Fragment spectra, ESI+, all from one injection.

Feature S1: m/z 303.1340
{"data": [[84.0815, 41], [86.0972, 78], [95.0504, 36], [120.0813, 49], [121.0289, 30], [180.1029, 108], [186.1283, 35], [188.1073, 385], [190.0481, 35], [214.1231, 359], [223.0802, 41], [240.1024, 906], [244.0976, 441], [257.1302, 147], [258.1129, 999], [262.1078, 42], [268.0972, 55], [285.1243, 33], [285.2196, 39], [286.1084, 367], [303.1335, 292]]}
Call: Ion formula C16H19N2O4+; adduct and structure open. Retention time: 10.3 min.

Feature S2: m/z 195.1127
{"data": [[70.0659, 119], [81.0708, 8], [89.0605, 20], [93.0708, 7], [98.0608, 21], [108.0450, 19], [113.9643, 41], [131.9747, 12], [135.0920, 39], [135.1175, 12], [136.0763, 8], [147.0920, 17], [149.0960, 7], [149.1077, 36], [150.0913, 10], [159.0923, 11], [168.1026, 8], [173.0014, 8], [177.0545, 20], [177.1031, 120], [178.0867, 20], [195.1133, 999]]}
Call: Ion formula C10H15N2O2+; adduct and structure open. Retention time: 10.3 min.
Structure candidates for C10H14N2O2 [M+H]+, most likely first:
  14% O=C1C2CCCN2C(=O)C2CCCN12
  6% Laccarin, CC(O)=C1C(O)=NC2C1=NCCC2C
  80% none of these

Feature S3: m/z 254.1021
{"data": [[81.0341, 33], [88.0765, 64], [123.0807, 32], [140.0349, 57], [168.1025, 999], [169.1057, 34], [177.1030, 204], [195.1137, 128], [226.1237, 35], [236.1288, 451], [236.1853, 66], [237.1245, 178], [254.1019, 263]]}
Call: Ion formula C12H16NO5+; adduct and structure open. Another ion of the same compound would help confirm this. Retention time: 10.3 min.

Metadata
Source given for the study: cereal vinegar sediment (food)
Instrument: Q Exactive HF-X
Preparation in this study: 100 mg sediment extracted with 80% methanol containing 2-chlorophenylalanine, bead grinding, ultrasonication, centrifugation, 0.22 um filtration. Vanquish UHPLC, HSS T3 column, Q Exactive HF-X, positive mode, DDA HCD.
Material: cereal vinegar sediment
Extract: 80% methanol
Method: positive mode, HSS T3, Q Exactive HF-X
Dataset: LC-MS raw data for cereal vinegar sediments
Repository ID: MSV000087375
